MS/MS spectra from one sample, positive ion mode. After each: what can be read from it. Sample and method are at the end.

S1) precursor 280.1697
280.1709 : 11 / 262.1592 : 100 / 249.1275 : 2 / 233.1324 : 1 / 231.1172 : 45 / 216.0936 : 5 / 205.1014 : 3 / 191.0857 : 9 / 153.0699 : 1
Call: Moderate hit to E-10-Hydroxynortriptyline, CNCCC=C1c2ccccc2CC(O)c2ccccc21; C19H21NO as [M+H]+. The formula is firmer than the structure. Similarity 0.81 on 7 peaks. Observed at 177 s.

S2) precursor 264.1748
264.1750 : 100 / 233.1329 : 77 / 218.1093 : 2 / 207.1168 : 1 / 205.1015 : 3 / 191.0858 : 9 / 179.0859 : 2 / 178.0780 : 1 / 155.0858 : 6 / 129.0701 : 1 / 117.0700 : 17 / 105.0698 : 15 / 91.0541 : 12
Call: [M+H]+, C19H21N, c12ccccc1C(=CCCNC)c1ccccc1CC2, Nortriptyline [level 2] Stereochemistry is not determined. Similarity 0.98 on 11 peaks. Observed at 226 s.

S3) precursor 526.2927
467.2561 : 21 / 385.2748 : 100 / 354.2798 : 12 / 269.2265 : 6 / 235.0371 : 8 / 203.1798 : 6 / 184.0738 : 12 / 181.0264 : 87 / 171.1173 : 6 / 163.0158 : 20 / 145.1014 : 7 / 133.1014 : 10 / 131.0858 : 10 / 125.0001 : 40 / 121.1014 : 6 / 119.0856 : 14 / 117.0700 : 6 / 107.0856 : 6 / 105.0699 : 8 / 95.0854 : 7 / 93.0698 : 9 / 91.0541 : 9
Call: The ion is C27H45NO7P+. Confidence 1.00. Observed at 402 s.

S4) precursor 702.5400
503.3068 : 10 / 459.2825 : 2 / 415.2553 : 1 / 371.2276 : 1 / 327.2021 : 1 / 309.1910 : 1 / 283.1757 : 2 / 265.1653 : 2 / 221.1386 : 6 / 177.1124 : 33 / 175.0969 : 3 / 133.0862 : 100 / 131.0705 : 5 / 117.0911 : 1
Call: C35H76NO12+; most likely C35H72O12 as [M+NH4]+. No structure assigned. Confidence 0.96. Observed at 435 s.
Possible structures for C35H72O12 [M+NH4]+ (probability): 26% CCCCCCCCCCCCCOCCOCCOCCOCCOCCOCCOCCOCCOCCOCCOCCO | 11% CC(C)CCCCCCCCCCOCCOCCOCCOCCOCCOCCOCCOCCOCCOCCOCCO | 63% none of these

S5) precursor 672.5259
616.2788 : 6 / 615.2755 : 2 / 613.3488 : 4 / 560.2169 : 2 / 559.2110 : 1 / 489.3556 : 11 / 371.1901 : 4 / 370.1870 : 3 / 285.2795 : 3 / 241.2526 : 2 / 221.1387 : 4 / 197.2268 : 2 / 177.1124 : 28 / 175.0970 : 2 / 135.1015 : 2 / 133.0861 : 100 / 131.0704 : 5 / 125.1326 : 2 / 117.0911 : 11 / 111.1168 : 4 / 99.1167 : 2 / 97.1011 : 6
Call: C34H74NO11+; most likely C34H70O11 as [M+NH4]+. No structure assigned. Confidence 0.93. Observed at 499 s.
Possible structures for C34H70O11 [M+NH4]+ (probability): 49% CCCCCCCCCCCCCCOCCOCCOCCOCCOCCOCCOCCOCCOCCOCCO | 51% none of these

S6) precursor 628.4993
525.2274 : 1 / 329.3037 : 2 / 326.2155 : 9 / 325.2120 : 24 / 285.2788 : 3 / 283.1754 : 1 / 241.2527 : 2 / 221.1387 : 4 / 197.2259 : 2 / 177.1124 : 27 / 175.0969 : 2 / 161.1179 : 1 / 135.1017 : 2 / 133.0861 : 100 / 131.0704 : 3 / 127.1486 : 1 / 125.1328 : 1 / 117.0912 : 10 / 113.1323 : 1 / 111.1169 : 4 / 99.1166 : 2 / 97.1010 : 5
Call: C32H70NO10+; most likely C32H66O10 as [M+NH4]+. No structure assigned. Likely class: Organooxygen compounds. Confidence 0.75. Observed at 509 s.
Possible structures for C32H66O10 [M+NH4]+ (probability): 51% CCCCCCCCCCCCCCOCCOCCOCCOCCOCCOCCOCCOCCOCCO | 49% none of these

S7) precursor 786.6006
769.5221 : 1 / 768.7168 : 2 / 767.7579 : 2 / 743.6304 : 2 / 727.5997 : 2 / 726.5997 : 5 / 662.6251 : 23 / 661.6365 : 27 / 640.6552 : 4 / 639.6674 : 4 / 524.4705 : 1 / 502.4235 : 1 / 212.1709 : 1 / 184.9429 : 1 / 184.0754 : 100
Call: The ion is C44H85NO8P+. Confidence 0.96. Observed at 1303 s.

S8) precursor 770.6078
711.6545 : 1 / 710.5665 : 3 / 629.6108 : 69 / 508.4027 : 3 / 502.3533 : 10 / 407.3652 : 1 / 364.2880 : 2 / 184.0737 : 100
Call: [M+H]+ of PC O-36:3, C44H84NO7P (rule-based lipid annotation). Sum composition; the individual chains are not resolved. Observed at 1304 s.

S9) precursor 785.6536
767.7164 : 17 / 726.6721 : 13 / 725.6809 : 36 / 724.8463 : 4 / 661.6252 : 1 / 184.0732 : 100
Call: sphingomyelin; SM 40:2;O2; C45H89N2O6P; [M+H]+. Sum composition; the individual chains are not resolved. Observed at 1353 s.

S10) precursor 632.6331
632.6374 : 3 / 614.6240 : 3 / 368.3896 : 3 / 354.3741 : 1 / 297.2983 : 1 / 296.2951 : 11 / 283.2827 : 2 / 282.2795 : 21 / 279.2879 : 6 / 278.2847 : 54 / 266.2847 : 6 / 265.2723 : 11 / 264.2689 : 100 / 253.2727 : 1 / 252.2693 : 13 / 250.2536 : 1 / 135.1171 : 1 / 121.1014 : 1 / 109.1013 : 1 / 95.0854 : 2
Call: ceramide; Cer 42:1;O2; C42H83NO3; [M+H-H2O]+. Only the total of carbons and double bonds is known. Observed at 1509 s.

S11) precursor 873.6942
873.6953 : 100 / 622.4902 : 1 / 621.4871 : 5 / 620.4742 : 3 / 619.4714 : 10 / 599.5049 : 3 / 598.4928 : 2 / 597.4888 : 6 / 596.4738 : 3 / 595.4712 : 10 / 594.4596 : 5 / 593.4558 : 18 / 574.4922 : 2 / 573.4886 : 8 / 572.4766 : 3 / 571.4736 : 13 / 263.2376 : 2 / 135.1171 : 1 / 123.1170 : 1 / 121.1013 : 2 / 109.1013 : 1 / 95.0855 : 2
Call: C55H94NaO6+; most likely C55H94O6 as [M+Na]+. No structure assigned. Likely class: Glycerolipids. Confidence 0.98. Observed at 1583 s.

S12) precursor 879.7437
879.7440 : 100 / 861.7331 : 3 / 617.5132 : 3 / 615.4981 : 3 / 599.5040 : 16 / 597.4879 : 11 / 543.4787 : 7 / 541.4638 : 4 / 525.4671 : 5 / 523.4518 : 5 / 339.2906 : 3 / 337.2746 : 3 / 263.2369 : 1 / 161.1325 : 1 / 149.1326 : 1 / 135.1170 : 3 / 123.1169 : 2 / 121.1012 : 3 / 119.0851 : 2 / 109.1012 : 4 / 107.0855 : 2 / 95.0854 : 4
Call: C57H99O6+; most likely C57H98O6 as [M+H]+. No structure assigned. Confidence 0.97. Observed at 1613 s.

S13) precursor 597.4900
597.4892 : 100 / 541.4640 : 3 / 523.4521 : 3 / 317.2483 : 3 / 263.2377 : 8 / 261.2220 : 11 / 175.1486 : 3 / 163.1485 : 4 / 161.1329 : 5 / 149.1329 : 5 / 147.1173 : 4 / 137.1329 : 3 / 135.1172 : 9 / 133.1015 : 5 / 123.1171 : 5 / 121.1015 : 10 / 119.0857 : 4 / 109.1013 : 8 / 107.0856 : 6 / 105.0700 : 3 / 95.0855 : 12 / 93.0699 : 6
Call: The ion is C39H65O4+. Likely class: Glycerolipids. Confidence 0.99. Observed at 1616 s.

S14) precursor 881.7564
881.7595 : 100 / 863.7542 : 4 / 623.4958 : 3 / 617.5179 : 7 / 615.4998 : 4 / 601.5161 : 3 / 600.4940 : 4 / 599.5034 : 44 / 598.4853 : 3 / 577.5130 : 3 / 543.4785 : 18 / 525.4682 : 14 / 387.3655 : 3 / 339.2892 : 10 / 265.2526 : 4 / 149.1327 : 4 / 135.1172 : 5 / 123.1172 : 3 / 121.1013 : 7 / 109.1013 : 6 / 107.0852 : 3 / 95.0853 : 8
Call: C57H101O6+; most likely C57H100O6 as [M+H]+. No structure assigned. Confidence 0.92. Observed at 1641 s.

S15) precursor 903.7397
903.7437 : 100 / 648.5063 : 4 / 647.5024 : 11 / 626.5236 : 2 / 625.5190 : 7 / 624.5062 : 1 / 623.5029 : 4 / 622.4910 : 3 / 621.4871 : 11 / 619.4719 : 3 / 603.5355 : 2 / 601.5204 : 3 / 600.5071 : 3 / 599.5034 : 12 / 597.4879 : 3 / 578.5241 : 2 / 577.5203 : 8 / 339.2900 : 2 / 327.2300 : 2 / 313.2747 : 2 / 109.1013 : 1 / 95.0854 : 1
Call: C57H100NaO6+; most likely C57H100O6 as [M+Na]+. No structure assigned. Confidence 0.96. Observed at 1654 s.

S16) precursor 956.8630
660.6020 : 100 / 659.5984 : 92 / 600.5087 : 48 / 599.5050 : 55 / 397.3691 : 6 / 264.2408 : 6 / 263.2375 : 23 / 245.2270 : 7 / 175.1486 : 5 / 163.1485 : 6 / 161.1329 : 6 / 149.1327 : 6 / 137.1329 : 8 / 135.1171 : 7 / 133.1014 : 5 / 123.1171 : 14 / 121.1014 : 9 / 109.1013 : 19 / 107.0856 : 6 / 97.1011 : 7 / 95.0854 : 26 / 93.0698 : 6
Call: triacylglycerol; TG 58:4; C61H110O6; [M+NH4]+. Only the total of carbons and double bonds is known. Observed at 1736 s.

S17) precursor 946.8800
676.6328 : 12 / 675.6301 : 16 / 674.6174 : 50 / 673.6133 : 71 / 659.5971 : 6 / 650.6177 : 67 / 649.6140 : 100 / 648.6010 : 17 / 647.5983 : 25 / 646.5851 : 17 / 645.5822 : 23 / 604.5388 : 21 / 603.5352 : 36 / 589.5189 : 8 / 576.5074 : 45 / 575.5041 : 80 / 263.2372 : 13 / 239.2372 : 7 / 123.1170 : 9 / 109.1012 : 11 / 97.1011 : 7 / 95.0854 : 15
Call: Lipid: TG 57:2 (C60H112O6, [M+NH4]+). Observed at 1803 s.

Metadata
Organism: Homo sapiens
Mass spectrometer: LTQ Velos ETD
Run details: method: LC-MS/MS lipidomics, positive mode; material: blood plasma
Project: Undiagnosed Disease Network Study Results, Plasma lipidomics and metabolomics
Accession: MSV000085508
